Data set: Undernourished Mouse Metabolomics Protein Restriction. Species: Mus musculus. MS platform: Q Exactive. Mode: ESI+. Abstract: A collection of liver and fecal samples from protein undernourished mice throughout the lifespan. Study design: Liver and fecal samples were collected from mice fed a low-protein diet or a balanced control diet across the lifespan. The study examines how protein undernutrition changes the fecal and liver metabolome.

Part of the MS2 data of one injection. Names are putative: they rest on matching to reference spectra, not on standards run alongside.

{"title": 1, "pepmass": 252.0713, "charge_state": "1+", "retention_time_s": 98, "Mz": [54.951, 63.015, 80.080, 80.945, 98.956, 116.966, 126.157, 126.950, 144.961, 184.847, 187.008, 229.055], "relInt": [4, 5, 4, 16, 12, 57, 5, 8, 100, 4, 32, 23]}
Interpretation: Unassigned.

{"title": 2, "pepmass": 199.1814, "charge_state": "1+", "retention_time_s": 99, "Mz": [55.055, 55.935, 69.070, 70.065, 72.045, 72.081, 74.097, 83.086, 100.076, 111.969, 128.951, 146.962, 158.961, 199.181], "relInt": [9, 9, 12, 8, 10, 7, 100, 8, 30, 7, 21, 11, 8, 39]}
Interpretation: Likely formula C11H22N2O ([M+H]+, ion C11H23N2O+). Class: Organic carbonic acids and derivatives. Estimated probability 0.91.
Assigned peaks: 55.055 C4H7+ (C7H16N2O lost); 69.070 C5H9+ (C6H14N2O lost); 70.065 C4H8N+ (C7H15NO lost); 72.045 C3H6NO+ (C8H17N lost); 72.081 C4H10N+ (C7H13NO lost); 74.097 C4H12N+ (C7H11NO lost); 83.086 C6H11+ (C5H12N2O lost); 100.076 C5H10NO+ (C6H13N lost); 199.181 C11H23N2O+ precursor
Chance of each structure for C11H22N2O [M+H]+: 20% 3-cyclohexyl-1,1-diethylurea, CCN(CC)C(=O)NC1CCCCC1; 80% other

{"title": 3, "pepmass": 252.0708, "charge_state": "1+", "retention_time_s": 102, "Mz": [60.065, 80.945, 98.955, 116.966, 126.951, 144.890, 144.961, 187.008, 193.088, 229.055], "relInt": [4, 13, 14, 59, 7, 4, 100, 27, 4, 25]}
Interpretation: Unassigned.

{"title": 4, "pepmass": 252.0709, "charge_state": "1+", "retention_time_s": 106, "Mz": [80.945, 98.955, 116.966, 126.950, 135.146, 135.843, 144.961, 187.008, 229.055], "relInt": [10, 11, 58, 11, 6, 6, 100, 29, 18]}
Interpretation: No confident match or formula.

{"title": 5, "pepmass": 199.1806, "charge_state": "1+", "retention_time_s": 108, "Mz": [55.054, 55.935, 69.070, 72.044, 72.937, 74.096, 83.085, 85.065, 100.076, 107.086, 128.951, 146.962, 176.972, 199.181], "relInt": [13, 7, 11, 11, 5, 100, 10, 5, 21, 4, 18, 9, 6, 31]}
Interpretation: Likely formula C11H22N2O ([M+H]+, ion C11H23N2O+). Class: Organic carbonic acids and derivatives. Estimated probability 0.93.
Assigned peaks: 55.054 C4H7+ (C7H16N2O lost); 69.070 C5H9+ (C6H14N2O lost); 72.044 C3H6NO+ (C8H17N lost); 74.096 C4H12N+ (C7H11NO lost); 83.085 C6H11+ (C5H12N2O lost); 85.065 C5H9O+ (C6H14N2 lost); 100.076 C5H10NO+ (C6H13N lost); 107.086 C8H11+ (C3H12N2O lost); 199.181 C11H23N2O+ precursor
Chance of each structure for C11H22N2O [M+H]+: 20% 3-cyclohexyl-1,1-diethylurea, CCN(CC)C(=O)NC1CCCCC1; 80% other

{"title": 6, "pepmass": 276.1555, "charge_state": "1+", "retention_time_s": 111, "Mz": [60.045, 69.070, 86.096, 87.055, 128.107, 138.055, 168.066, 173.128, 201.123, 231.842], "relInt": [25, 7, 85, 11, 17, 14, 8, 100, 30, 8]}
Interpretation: Likely formula C11H21N3O5 ([M+H]+, ion C11H22N3O5+). Class: Carboxylic acids and derivatives. Estimated probability 0.97.
Assigned peaks: 60.045 C2H6NO+; 69.070 C5H9+; 86.096 C5H12N+ (C6H10N2O5 lost); 87.055 C3H7N2O+ (C8H15NO4 lost); 128.107 C7H14NO+ (C4H8N2O4 lost); 138.055 C7H8NO2+ (C4H14N2O3 lost); 168.066 C8H10NO3+ (C3H12N2O2 lost); 173.128 C8H17N2O2+ (C3H5NO3 lost); 201.123 C9H17N2O3+ (C2H5NO2 lost)
Chance of each structure for C11H21N3O5 [M+H]+: 15% Ser-Ile-Gly, CCC(C)C(NC(=O)C(N)CO)C(=O)NCC(=O)O; 3% Ser-Leu-Gly, CC(C)CC(NC(=O)C(N)CO)C(=O)NCC(=O)O; 82% other

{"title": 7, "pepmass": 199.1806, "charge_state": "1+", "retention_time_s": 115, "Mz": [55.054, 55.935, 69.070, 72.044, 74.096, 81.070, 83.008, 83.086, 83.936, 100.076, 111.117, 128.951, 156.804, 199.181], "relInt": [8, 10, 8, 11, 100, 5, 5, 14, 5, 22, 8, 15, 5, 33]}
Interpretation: Likely formula C11H22N2O ([M+H]+, ion C11H23N2O+). Class: Organic carbonic acids and derivatives. Estimated probability 0.92.
Assigned peaks: 55.054 C4H7+ (C7H16N2O lost); 69.070 C5H9+ (C6H14N2O lost); 72.044 C3H6NO+ (C8H17N lost); 74.096 C4H12N+ (C7H11NO lost); 81.070 C6H9+ (C5H14N2O lost); 83.086 C6H11+ (C5H12N2O lost); 100.076 C5H10NO+ (C6H13N lost); 111.117 C8H15+ (C3H8N2O lost); 199.181 C11H23N2O+ precursor
Chance of each structure for C11H22N2O [M+H]+: 20% 3-cyclohexyl-1,1-diethylurea, CCN(CC)C(=O)NC1CCCCC1; 80% other

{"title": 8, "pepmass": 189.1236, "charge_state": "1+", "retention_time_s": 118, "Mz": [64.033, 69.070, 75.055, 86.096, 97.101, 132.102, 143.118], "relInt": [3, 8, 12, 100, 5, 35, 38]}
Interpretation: Likely formula C8H16N2O3 ([M+H]+, ion C8H17N2O3+). Class: Carboxylic acids and derivatives. Estimated probability 0.98.
Assigned peaks: 69.070 C5H9+ (C3H8N2O3 lost); 75.055 C2H7N2O+ (C6H10O2 lost); 86.096 C5H12N+ (C3H5NO3 lost); 97.101 C7H13+ (CH4N2O3 lost); 132.102 C6H14NO2+ (C2H3NO lost); 143.118 C7H15N2O+ (CH2O2 lost)
Chance of each structure for C8H16N2O3 [M+H]+: 16% Gly-Ile, CCC(C)C(NC(=O)CN)C(=O)O; 12% Gly-Leu, CC(C)CC(NC(=O)CN)C(=O)O; 72% other

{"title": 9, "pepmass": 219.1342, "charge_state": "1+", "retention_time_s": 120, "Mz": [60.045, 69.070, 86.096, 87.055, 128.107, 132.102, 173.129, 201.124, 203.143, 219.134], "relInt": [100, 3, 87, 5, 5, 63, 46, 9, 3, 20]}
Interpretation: Neutral formula C9H18N2O4 ([M+H]+); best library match Serylleucine, SMILES CC(C)CC(NC(=O)C(N)CO)C(=O)O. Isomers are not excluded. Class: Carboxylic acids and derivatives.
Assigned peaks: 60.045 C2H6NO+ (C7H13NO3 lost); 86.096 C5H12N+ (C4H7NO4 lost); 87.055 C3H7N2O+ (C6H12O3 lost); 128.107 C7H14NO+ (C2H5NO3 lost); 132.102 C6H14NO2+ (C3H5NO2 lost); 173.129 C8H17N2O2+ (CH2O2 lost); 201.124 C9H17N2O3+ (H2O lost); 219.134 C9H19N2O4+ precursor

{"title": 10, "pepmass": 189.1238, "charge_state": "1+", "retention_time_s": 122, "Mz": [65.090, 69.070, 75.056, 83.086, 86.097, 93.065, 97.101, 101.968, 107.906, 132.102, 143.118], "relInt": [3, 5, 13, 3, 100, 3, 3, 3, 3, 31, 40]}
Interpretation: Likely formula C8H16N2O3 ([M+H]+, ion C8H17N2O3+). Class: Carboxylic acids and derivatives. Estimated probability 0.97.
Assigned peaks: 69.070 C5H9+ (C3H8N2O3 lost); 75.056 C2H7N2O+ (C6H10O2 lost); 86.097 C5H12N+ (C3H5NO3 lost); 132.102 C6H14NO2+ (C2H3NO lost); 143.118 C7H15N2O+ (CH2O2 lost)
Chance of each structure for C8H16N2O3 [M+H]+: 15% Gly-Ile, CCC(C)C(NC(=O)CN)C(=O)O; 12% Gly-Leu, CC(C)CC(NC(=O)CN)C(=O)O; 73% other

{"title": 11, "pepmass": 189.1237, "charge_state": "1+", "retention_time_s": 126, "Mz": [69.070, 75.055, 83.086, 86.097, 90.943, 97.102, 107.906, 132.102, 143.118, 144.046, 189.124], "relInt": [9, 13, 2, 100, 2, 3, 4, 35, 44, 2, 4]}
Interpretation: Likely formula C8H16N2O3 ([M+H]+, ion C8H17N2O3+). Class: Carboxylic acids and derivatives. Estimated probability 0.97.
Assigned peaks: 69.070 C5H9+ (C3H8N2O3 lost); 75.055 C2H7N2O+ (C6H10O2 lost); 86.097 C5H12N+ (C3H5NO3 lost); 132.102 C6H14NO2+ (C2H3NO lost); 143.118 C7H15N2O+ (CH2O2 lost); 189.124 C8H17N2O3+ precursor
Chance of each structure for C8H16N2O3 [M+H]+: 15% Gly-Ile, CCC(C)C(NC(=O)CN)C(=O)O; 12% Gly-Leu, CC(C)CC(NC(=O)CN)C(=O)O; 73% other

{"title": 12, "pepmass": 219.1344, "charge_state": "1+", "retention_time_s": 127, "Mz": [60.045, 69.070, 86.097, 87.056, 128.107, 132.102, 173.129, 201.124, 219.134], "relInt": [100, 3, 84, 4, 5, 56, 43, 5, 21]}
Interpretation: [M+H]+, C9H18N2O4, CC(C)CC(NC(=O)C(N)CO)C(=O)O, Serylleucine [level 2] Stereochemistry is not determined. Compound class: Carboxylic acids and derivatives.
Assigned peaks: 60.045 C2H6NO+ (C7H13NO3 lost); 86.097 C5H12N+ (C4H7NO4 lost); 87.056 C3H7N2O+ (C6H12O3 lost); 128.107 C7H14NO+ (C2H5NO3 lost); 132.102 C6H14NO2+ (C3H5NO2 lost); 173.129 C8H17N2O2+ (CH2O2 lost); 201.124 C9H17N2O3+ (H2O lost); 219.134 C9H19N2O4+ precursor

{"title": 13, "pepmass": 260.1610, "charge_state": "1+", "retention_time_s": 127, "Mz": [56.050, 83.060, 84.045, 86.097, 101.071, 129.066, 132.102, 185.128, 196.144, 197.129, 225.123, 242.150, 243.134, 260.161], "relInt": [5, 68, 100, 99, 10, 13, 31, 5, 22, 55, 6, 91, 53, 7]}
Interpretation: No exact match. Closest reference: gamma-Glutamylleucine, CC(C)CC(NC(=O)CCC(N)C(=O)O)C(=O)O ([M+H]+ 261.1445), shifted by -0.9840 (+HN -O). So [M+H]+ of C11H21N3O4. The scaffold is a hypothesis.
Assigned peaks: 56.050 C3H6N+; 83.060 C4H7N2+ (C7H15NO4 lost); 84.045 C4H6NO+ (C7H16N2O3 lost); 86.097 C5H12N+ (C6H10N2O4 lost); 101.071 C4H9N2O+ (C7H13NO3 lost); 129.066 C5H9N2O2+ (C6H13NO2 lost); 132.102 C6H14NO2+ (C5H8N2O2 lost); 197.129 C10H17N2O2+ (CH5NO2 lost); 242.150 C11H20N3O3+ (H2O lost); 243.134 C11H19N2O4+ (NH3 lost); 260.161 C11H22N3O4+ precursor

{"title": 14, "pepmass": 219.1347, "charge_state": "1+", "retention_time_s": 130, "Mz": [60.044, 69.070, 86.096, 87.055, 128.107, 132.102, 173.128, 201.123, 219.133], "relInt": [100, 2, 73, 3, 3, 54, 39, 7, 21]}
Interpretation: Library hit: Serylleucine; C9H18N2O4; [M+H]+; CC(C)CC(NC(=O)C(N)CO)C(=O)O. Isomers are not excluded. Class: Carboxylic acids and derivatives.
Assigned peaks: 60.044 C2H6NO+ (C7H13NO3 lost); 86.096 C5H12N+ (C4H7NO4 lost); 87.055 C3H7N2O+ (C6H12O3 lost); 128.107 C7H14NO+ (C2H5NO3 lost); 132.102 C6H14NO2+ (C3H5NO2 lost); 173.128 C8H17N2O2+ (CH2O2 lost); 201.123 C9H17N2O3+ (H2O lost); 219.133 C9H19N2O4+ precursor

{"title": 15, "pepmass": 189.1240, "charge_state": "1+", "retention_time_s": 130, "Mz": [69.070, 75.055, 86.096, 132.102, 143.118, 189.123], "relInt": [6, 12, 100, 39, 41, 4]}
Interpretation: Likely formula C8H16N2O3 ([M+H]+, ion C8H17N2O3+). Class: Carboxylic acids and derivatives. Estimated probability 0.98.
Assigned peaks: 69.070 C5H9+ (C3H8N2O3 lost); 75.055 C2H7N2O+ (C6H10O2 lost); 86.096 C5H12N+ (C3H5NO3 lost); 132.102 C6H14NO2+ (C2H3NO lost); 143.118 C7H15N2O+ (CH2O2 lost); 189.123 C8H17N2O3+ precursor
Chance of each structure for C8H16N2O3 [M+H]+: 16% Gly-Ile, CCC(C)C(NC(=O)CN)C(=O)O; 12% Gly-Leu, CC(C)CC(NC(=O)CN)C(=O)O; 72% other

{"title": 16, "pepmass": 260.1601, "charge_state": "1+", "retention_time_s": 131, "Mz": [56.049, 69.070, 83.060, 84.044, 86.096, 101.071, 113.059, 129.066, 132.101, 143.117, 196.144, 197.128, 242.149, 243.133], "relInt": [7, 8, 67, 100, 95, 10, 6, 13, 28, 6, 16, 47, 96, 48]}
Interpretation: Likely formula C11H21N3O4 ([M+H]+, ion C11H22N3O4+). Class: Carboxylic acids and derivatives. Estimated probability 0.98.
Assigned peaks: 56.049 C3H6N+; 69.070 C5H9+ (C6H13N3O4 lost); 83.060 C4H7N2+ (C7H15NO4 lost); 84.044 C4H6NO+ (C7H16N2O3 lost); 86.096 C5H12N+ (C6H10N2O4 lost); 101.071 C4H9N2O+ (C7H13NO3 lost); 129.066 C5H9N2O2+ (C6H13NO2 lost); 132.101 C6H14NO2+ (C5H8N2O2 lost); 143.117 C7H15N2O+ (C4H7NO3 lost); 196.144 C10H18N3O+ (CH2O2 + H2O lost); 197.128 C10H17N2O2+ (CH5NO2 lost); 242.149 C11H20N3O3+ (H2O lost); 243.133 C11H19N2O4+ (NH3 lost)
Chance of each structure for C11H21N3O4 [M+H]+: 10% Gln-Ile, CCC(C)C(NC(=O)C(N)CCC(N)=O)C(=O)O; 6% Gln-Leu, CC(C)CC(NC(=O)C(N)CCC(N)=O)C(=O)O; 84% other

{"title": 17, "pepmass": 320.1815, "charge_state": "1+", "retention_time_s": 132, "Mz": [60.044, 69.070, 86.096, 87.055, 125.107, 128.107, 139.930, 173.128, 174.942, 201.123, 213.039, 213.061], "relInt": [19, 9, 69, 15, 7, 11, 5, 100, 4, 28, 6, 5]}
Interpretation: Likely formula C13H25N3O6 ([M+H]+, ion C13H26N3O6+). Class: Polypeptides. Estimated probability 0.99.
Assigned peaks: 60.044 C2H6NO+; 69.070 C5H9+; 86.096 C5H12N+; 87.055 C3H7N2O+; 125.107 C7H13N2+ (C6H13NO6 lost); 128.107 C7H14NO+ (C6H12N2O5 lost); 173.128 C8H17N2O2+ (C5H9NO4 lost); 201.123 C9H17N2O3+ (C4H9NO3 lost)
Chance of each structure for C13H25N3O6 [M+H]+: 43% Ser-Ile-Thr, CCC(C)C(NC(=O)C(N)CO)C(=O)NC(C(=O)O)C(C)O; 7% Ser-Leu-Thr, CC(C)CC(NC(=O)C(N)CO)C(=O)NC(C(=O)O)C(C)O; 50% other

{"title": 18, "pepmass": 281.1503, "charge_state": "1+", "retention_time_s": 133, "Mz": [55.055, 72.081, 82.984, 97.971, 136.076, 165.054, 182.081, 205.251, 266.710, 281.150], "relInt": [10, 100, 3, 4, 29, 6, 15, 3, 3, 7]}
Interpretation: Val-Tyr, C14H20N2O4, [M+H]+, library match (level 2). SMILES CC(C)C(N)C(=O)NC(Cc1ccc(O)cc1)C(=O)O. Compound class: Organic acids and derivatives > Carboxylic acids and derivatives.
Assigned peaks: 55.055 C4H7+; 72.081 C4H10N+ valine immonium; 136.076 C8H10NO+ tyrosine immonium; 165.054 C9H9O3+ (C5H12N2O lost); 182.081 C9H12NO3+ (C5H9NO lost); 281.150 C14H21N2O4+ precursor

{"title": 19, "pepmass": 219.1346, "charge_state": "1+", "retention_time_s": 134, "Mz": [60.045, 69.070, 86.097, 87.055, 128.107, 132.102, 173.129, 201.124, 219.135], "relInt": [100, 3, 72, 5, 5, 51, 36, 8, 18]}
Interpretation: C9H18N2O4, seen as [M+H]+. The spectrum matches Serylleucine, C(C(C)C)C(NC(=O)C(N)CO)C(=O)O (MSI level 2). No standard was run, so an isomer is possible. Belongs to Organic acids and derivatives / Carboxylic acids and derivatives.
Assigned peaks: 60.045 C2H6NO+ (C7H13NO3 lost); 86.097 C5H12N+ (C4H7NO4 lost); 87.055 C3H7N2O+ (C6H12O3 lost); 128.107 C7H14NO+ (C2H5NO3 lost); 132.102 C6H14NO2+ (C3H5NO2 lost); 173.129 C8H17N2O2+ (CH2O2 lost); 201.124 C9H17N2O3+ (H2O lost); 219.135 C9H19N2O4+ precursor

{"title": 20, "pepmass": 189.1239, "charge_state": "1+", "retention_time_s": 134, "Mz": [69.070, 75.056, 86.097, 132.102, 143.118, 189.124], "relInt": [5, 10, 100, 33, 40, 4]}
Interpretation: Likely formula C8H16N2O3 ([M+H]+, ion C8H17N2O3+). Class: Carboxylic acids and derivatives. Estimated probability 0.98.
Assigned peaks: 69.070 C5H9+ (C3H8N2O3 lost); 75.056 C2H7N2O+ (C6H10O2 lost); 86.097 C5H12N+ (C3H5NO3 lost); 132.102 C6H14NO2+ (C2H3NO lost); 143.118 C7H15N2O+ (CH2O2 lost); 189.124 C8H17N2O3+ precursor
Chance of each structure for C8H16N2O3 [M+H]+: 16% Gly-Ile, CCC(C)C(NC(=O)CN)C(=O)O; 12% Gly-Leu, CC(C)CC(NC(=O)CN)C(=O)O; 72% other

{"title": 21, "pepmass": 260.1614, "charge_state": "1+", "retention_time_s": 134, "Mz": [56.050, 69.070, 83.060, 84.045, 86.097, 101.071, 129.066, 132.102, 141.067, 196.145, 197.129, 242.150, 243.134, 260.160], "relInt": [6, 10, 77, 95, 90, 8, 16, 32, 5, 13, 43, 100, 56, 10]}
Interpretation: Likely formula C11H21N3O4 ([M+H]+, ion C11H22N3O4+). Class: Carboxylic acids and derivatives. Estimated probability 0.98.
Assigned peaks: 56.050 C3H6N+; 69.070 C5H9+ (C6H13N3O4 lost); 83.060 C4H7N2+ (C7H15NO4 lost); 84.045 C4H6NO+ (C7H16N2O3 lost); 86.097 C5H12N+ (C6H10N2O4 lost); 101.071 C4H9N2O+ (C7H13NO3 lost); 129.066 C5H9N2O2+ (C6H13NO2 lost); 132.102 C6H14NO2+ (C5H8N2O2 lost); 141.067 C6H9N2O2+ (C5H13NO2 lost); 196.145 C10H18N3O+ (CH2O2 + H2O lost); 197.129 C10H17N2O2+ (CH5NO2 lost); 242.150 C11H20N3O3+ (H2O lost); 243.134 C11H19N2O4+ (NH3 lost); 260.160 C11H22N3O4+ precursor
Chance of each structure for C11H21N3O4 [M+H]+: 10% Gln-Ile, CCC(C)C(NC(=O)C(N)CCC(N)=O)C(=O)O; 6% Gln-Leu, CC(C)CC(NC(=O)C(N)CCC(N)=O)C(=O)O; 84% other

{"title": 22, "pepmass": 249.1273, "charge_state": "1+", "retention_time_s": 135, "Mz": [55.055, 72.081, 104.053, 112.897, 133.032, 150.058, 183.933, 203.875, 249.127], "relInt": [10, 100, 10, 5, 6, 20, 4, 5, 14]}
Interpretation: [M+H]+ of C10H20N2O3S; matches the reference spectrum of CSCCC(NC(=O)C(N)C(C)C)C(=O)O. Compound class: Carboxylic acids and derivatives.
Assigned peaks: 55.055 C4H7+ (C6H14N2O3S lost); 72.081 C4H10N+ valine immonium; 104.053 C4H10NS+ (C6H11NO3 lost); 133.032 C5H9O2S+ (C5H12N2O lost); 150.058 C5H12NO2S+ (C5H9NO lost); 249.127 C10H21N2O3S+ precursor

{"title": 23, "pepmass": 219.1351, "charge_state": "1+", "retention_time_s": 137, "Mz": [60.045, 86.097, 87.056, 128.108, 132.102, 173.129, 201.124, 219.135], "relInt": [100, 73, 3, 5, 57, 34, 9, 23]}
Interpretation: [M+H]+ of Serylleucine (C9H18N2O4); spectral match. CC(C)CC(NC(=O)C(N)CO)C(=O)O Stereochemistry is not determined. Class: Organic acids and derivatives > Carboxylic acids and derivatives.
Assigned peaks: 60.045 C2H6NO+ (C7H13NO3 lost); 86.097 C5H12N+ (C4H7NO4 lost); 87.056 C3H7N2O+ (C6H12O3 lost); 128.108 C7H14NO+ (C2H5NO3 lost); 132.102 C6H14NO2+ (C3H5NO2 lost); 173.129 C8H17N2O2+ (CH2O2 lost); 201.124 C9H17N2O3+ (H2O lost); 219.135 C9H19N2O4+ precursor

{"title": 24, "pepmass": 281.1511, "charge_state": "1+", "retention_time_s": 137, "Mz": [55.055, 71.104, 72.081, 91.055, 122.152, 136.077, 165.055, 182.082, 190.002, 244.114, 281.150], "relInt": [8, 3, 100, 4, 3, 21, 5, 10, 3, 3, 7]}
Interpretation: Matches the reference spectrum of Val-Tyr. Formula C14H20N2O4, ion [M+H]+, structure CC(C)C(N)C(=O)NC(Cc1ccc(O)cc1)C(=O)O. Class: Organic acids and derivatives > Carboxylic acids and derivatives.
Assigned peaks: 55.055 C4H7+; 72.081 C4H10N+ valine immonium; 136.077 C8H10NO+ tyrosine immonium; 165.055 C9H9O3+ (C5H12N2O lost); 182.082 C9H12NO3+ (C5H9NO lost); 281.150 C14H21N2O4+ precursor

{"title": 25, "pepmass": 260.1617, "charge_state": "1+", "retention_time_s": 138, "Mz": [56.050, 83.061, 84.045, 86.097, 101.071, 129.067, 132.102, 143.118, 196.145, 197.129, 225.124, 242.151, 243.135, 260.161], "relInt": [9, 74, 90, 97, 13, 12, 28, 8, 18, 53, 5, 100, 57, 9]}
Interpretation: Likely formula C11H21N3O4 ([M+H]+, ion C11H22N3O4+). Class: Carboxylic acids and derivatives. Estimated probability 0.98.
Assigned peaks: 56.050 C3H6N+; 83.061 C4H7N2+ (C7H15NO4 lost); 84.045 C4H6NO+ (C7H16N2O3 lost); 86.097 C5H12N+ (C6H10N2O4 lost); 101.071 C4H9N2O+ (C7H13NO3 lost); 129.067 C5H9N2O2+ (C6H13NO2 lost); 132.102 C6H14NO2+ (C5H8N2O2 lost); 143.118 C7H15N2O+ (C4H7NO3 lost); 196.145 C10H18N3O+ (CH2O2 + H2O lost); 197.129 C10H17N2O2+ (CH5NO2 lost); 225.124 C11H17N2O3+ (H2O + NH3 lost); 242.151 C11H20N3O3+ (H2O lost); 243.135 C11H19N2O4+ (NH3 lost); 260.161 C11H22N3O4+ precursor
Chance of each structure for C11H21N3O4 [M+H]+: 10% Gln-Ile, CCC(C)C(NC(=O)C(N)CCC(N)=O)C(=O)O; 6% Gln-Leu, CC(C)CC(NC(=O)C(N)CCC(N)=O)C(=O)O; 84% other

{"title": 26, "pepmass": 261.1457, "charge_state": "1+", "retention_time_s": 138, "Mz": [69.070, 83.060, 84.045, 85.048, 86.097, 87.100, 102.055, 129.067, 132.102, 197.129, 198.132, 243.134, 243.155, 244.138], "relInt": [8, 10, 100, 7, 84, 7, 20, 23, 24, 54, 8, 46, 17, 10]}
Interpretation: Likely formula C11H20N2O5 ([M+H]+, ion C11H21N2O5+). Class: Carboxylic acids and derivatives. Estimated probability 1.00.
Assigned peaks: 69.070 C5H9+ (C6H12N2O5 lost); 83.060 C4H7N2+ (C7H14O5 lost); 84.045 C4H6NO+ (C7H15NO4 lost); 86.097 C5H12N+ (C6H9NO5 lost); 102.055 C4H8NO2+ (C7H13NO3 lost); 129.067 C5H9N2O2+ (C6H12O3 lost); 132.102 C6H14NO2+ (C5H7NO3 lost); 197.129 C10H17N2O2+ (CH2O2 + H2O lost); 243.134 C11H19N2O4+ (H2O lost)
Chance of each structure for C11H20N2O5 [M+H]+: 43% glutamylisoleucine, CCC(C)C(NC(=O)C(N)CCC(=O)O)C(=O)O; 3% Glu-Leu, CC(C)CC(NC(=O)C(N)CCC(=O)O)C(=O)O; 3% gamma-Glu-Ile, CCC(C)C(NC(=O)CCC(N)C(=O)O)C(=O)O; 51% other

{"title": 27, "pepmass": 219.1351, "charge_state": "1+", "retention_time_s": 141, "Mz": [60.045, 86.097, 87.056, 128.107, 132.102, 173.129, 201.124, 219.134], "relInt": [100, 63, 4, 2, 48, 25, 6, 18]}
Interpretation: Serylleucine, C9H18N2O4, [M+H]+, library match (level 2). SMILES CC(C)CC(NC(=O)C(N)CO)C(=O)O No standard was run, so an isomer is possible. (Organic acids and derivatives > Carboxylic acids and derivatives).
Assigned peaks: 60.045 C2H6NO+ (C7H13NO3 lost); 86.097 C5H12N+ (C4H7NO4 lost); 87.056 C3H7N2O+ (C6H12O3 lost); 128.107 C7H14NO+ (C2H5NO3 lost); 132.102 C6H14NO2+ (C3H5NO2 lost); 173.129 C8H17N2O2+ (CH2O2 lost); 201.124 C9H17N2O3+ (H2O lost); 219.134 C9H19N2O4+ precursor

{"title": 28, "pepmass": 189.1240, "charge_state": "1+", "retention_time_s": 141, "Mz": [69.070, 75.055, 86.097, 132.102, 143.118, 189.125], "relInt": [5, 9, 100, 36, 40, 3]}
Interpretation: Likely formula C8H16N2O3 ([M+H]+, ion C8H17N2O3+). Class: Carboxylic acids and derivatives. Estimated probability 0.98.
Assigned peaks: 69.070 C5H9+ (C3H8N2O3 lost); 75.055 C2H7N2O+ (C6H10O2 lost); 86.097 C5H12N+ (C3H5NO3 lost); 132.102 C6H14NO2+ (C2H3NO lost); 143.118 C7H15N2O+ (CH2O2 lost); 189.125 C8H17N2O3+ precursor
Chance of each structure for C8H16N2O3 [M+H]+: 16% Gly-Ile, CCC(C)C(NC(=O)CN)C(=O)O; 12% Gly-Leu, CC(C)CC(NC(=O)CN)C(=O)O; 72% other

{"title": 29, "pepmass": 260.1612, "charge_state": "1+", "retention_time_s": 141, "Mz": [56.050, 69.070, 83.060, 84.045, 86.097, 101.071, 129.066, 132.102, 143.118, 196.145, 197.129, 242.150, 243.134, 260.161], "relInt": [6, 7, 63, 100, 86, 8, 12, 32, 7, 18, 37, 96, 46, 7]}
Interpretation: Likely formula C11H21N3O4 ([M+H]+, ion C11H22N3O4+). Class: Carboxylic acids and derivatives. Estimated probability 0.98.
Assigned peaks: 56.050 C3H6N+; 69.070 C5H9+ (C6H13N3O4 lost); 83.060 C4H7N2+ (C7H15NO4 lost); 84.045 C4H6NO+ (C7H16N2O3 lost); 86.097 C5H12N+ (C6H10N2O4 lost); 101.071 C4H9N2O+ (C7H13NO3 lost); 129.066 C5H9N2O2+ (C6H13NO2 lost); 132.102 C6H14NO2+ (C5H8N2O2 lost); 143.118 C7H15N2O+ (C4H7NO3 lost); 196.145 C10H18N3O+ (CH2O2 + H2O lost); 197.129 C10H17N2O2+ (CH5NO2 lost); 242.150 C11H20N3O3+ (H2O lost); 243.134 C11H19N2O4+ (NH3 lost); 260.161 C11H22N3O4+ precursor
Chance of each structure for C11H21N3O4 [M+H]+: 10% Gln-Ile, CCC(C)C(NC(=O)C(N)CCC(N)=O)C(=O)O; 6% Gln-Leu, CC(C)CC(NC(=O)C(N)CCC(N)=O)C(=O)O; 84% other

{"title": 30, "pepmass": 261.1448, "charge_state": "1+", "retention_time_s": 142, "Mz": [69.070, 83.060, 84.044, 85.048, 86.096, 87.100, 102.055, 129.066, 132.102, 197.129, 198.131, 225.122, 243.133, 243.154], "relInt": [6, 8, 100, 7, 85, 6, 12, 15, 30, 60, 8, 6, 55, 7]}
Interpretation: Likely formula C11H20N2O5 ([M+H]+, ion C11H21N2O5+). Class: Carboxylic acids and derivatives. Estimated probability 1.00.
Assigned peaks: 69.070 C5H9+ (C6H12N2O5 lost); 83.060 C4H7N2+ (C7H14O5 lost); 84.044 C4H6NO+ (C7H15NO4 lost); 86.096 C5H12N+ (C6H9NO5 lost); 102.055 C4H8NO2+ (C7H13NO3 lost); 129.066 C5H9N2O2+ (C6H12O3 lost); 132.102 C6H14NO2+ (C5H7NO3 lost); 197.129 C10H17N2O2+ (CH2O2 + H2O lost); 225.122 C11H17N2O3+ (2 H2O lost); 243.133 C11H19N2O4+ (H2O lost)
Chance of each structure for C11H20N2O5 [M+H]+: 43% glutamylisoleucine, CCC(C)C(NC(=O)C(N)CCC(=O)O)C(=O)O; 3% Glu-Leu, CC(C)CC(NC(=O)C(N)CCC(=O)O)C(=O)O; 3% gamma-Glu-Ile, CCC(C)C(NC(=O)CCC(N)C(=O)O)C(=O)O; 51% other

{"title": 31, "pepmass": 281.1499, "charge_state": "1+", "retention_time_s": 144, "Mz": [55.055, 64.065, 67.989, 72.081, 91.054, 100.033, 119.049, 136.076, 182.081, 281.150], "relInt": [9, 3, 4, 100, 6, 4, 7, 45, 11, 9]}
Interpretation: Val-Tyr, C14H20N2O4, [M+H]+, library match (level 2). SMILES CC(C)C(N)C(=O)NC(Cc1ccc(O)cc1)C(=O)O. (Organic acids and derivatives > Carboxylic acids and derivatives).
Assigned peaks: 55.055 C4H7+; 72.081 C4H10N+ valine immonium; 119.049 C8H7O+ (C6H14N2O3 lost); 136.076 C8H10NO+ tyrosine immonium; 182.081 C9H12NO3+ (C5H9NO lost); 281.150 C14H21N2O4+ precursor

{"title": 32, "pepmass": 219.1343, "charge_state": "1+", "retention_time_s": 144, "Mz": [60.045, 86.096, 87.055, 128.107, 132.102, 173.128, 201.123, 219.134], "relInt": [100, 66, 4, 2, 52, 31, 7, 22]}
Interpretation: [M+H]+ of Serylleucine (C9H18N2O4); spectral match. CC(C)CC(NC(=O)C(N)CO)C(=O)O Isomers are not excluded. Belongs to Carboxylic acids and derivatives.
Assigned peaks: 60.045 C2H6NO+ (C7H13NO3 lost); 86.096 C5H12N+ (C4H7NO4 lost); 87.055 C3H7N2O+ (C6H12O3 lost); 128.107 C7H14NO+ (C2H5NO3 lost); 132.102 C6H14NO2+ (C3H5NO2 lost); 173.128 C8H17N2O2+ (CH2O2 lost); 201.123 C9H17N2O3+ (H2O lost); 219.134 C9H19N2O4+ precursor

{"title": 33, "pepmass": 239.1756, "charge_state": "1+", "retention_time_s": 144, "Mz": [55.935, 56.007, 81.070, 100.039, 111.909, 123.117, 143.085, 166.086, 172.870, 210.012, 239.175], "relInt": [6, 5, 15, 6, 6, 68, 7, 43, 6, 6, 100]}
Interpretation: Likely formula C13H22N2O2 ([M+H]+, ion C13H23N2O2+). Estimated probability 0.95.
Assigned peaks: 81.070 C6H9+ (C7H14N2O2 lost); 100.039 C4H6NO2+ (C9H17N lost); 123.117 C9H15+ (C4H8N2O2 lost); 143.085 C11H11+ (C2H12N2O2 lost); 166.086 C9H12NO2+ (C4H11N lost); 239.175 C13H23N2O2+ precursor
Chance of each structure for C13H22N2O2 [M+H]+: 49% 1-(2,2,6,6-tetramethylpiperidin-4-yl)pyrrolidine-2,5-dione, CC1(C)CC(N2C(=O)CCC2=O)CC(C)(C)N1; 12% 1-(2,2,6,6-tetramethylpiperidin-4-yl)pyrrolidine-2,4-dione, CC1(C)CC(N2CC(=O)CC2=O)CC(C)(C)N1; 4% 3-(2,2,6,6-tetramethylpiperidin-4-yl)pyrrolidine-2,5-dione, CC1(C)CC(C2CC(=O)NC2=O)CC(C)(C)N1; 35% other
